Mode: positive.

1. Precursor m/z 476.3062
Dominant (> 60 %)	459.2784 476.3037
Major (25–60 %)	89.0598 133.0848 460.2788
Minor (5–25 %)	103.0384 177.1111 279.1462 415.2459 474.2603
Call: [M+NH4]+ of C20H42O11: decaethylene glycol, OCCOCCOCCOCCOCCOCCOCCOCCOCCOCCO. RT 2.7 min.
Ranked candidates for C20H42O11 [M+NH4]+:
- decaethylene glycol, OCCOCCOCCOCCOCCOCCOCCOCCOCCOCCO 1.00
- none of these 0.00

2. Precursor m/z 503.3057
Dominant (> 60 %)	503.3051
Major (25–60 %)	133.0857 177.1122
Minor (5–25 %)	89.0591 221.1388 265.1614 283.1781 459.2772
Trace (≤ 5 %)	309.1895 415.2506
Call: Formula C22H46O12, ion [M+H]+. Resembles undecaethylene glycol (C(COCCOCCOCCOCCOCCOCCOCCOCCOCCO)OCCO) but not peak for peak; possibly an isomer. Compound class: Organooxygen compounds. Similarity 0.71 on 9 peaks. RT 2.8 min.

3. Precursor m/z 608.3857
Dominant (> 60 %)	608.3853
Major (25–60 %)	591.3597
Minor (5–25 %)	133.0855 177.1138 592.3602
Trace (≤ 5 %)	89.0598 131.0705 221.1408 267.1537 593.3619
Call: The ion is C26H58NO14+. Class: Organooxygen compounds. RT 2.9 min.

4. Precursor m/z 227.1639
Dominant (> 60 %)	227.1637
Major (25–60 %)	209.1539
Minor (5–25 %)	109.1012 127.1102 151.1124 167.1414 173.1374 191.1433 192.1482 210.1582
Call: The ion is C13H23O3+. RT 3.0 min.

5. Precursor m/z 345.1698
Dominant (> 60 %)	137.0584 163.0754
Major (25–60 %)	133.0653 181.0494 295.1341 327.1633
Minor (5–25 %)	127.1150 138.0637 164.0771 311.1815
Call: The ion is C20H25O5+. RT 3.0 min.
Ranked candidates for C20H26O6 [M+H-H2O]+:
- Secoisolariciresinol, COc1cc(CC(CO)C(CO)Cc2ccc(O)c(OC)c2)ccc1O 0.10
- none of these 0.90

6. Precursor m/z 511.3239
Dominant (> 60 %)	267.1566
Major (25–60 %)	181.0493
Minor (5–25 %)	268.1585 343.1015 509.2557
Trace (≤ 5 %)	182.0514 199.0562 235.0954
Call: The ion is C26H48NaO8+. RT 3.0 min.

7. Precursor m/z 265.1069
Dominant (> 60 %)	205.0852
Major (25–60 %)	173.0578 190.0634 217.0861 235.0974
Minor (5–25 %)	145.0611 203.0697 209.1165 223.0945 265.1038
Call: The ion is C14H17O5+. RT 3.0 min.

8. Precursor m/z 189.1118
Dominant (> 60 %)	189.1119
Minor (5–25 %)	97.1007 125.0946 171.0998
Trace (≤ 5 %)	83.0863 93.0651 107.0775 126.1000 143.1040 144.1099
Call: [M+H]+ of Azelaic acid (C9H16O4); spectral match. C(CCCCCC(=O)O)CC(=O)O. Belongs to Lipids and lipid-like molecules > Fatty Acyls. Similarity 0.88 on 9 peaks. RT 3.1 min.

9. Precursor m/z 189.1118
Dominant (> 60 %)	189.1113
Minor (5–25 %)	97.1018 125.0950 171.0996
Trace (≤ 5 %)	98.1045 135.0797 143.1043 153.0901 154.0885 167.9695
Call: [M+H]+, C9H16O4, O=C(O)CCCCCCCC(=O)O, Azelaic acid [level 2]. (Fatty Acyls). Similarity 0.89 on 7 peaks. RT 3.1 min.

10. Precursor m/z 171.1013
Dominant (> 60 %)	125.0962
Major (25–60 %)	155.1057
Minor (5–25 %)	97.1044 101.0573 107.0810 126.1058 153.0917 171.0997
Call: The ion is C9H15O3+. RT 3.1 min.

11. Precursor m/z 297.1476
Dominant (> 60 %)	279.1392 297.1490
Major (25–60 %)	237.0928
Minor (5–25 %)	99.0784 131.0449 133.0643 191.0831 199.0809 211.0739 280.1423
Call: The ion is C19H21O3+. Possibly formed in the source. RT 3.3 min.

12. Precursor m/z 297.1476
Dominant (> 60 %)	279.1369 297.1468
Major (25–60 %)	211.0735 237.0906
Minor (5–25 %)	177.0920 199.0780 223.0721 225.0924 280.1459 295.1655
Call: The ion is C19H21O3+. Possibly formed in the source. RT 3.3 min.

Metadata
Species: Homo sapiens
MS platform: maXis
Study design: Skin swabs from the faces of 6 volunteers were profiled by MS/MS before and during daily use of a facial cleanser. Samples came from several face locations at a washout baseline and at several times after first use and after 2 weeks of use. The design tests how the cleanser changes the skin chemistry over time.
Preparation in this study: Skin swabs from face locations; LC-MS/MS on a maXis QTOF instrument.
Time: day 1, 24 hours after first use
Treatment: Colgate facial cleanser
Material: facial skin swab
Study: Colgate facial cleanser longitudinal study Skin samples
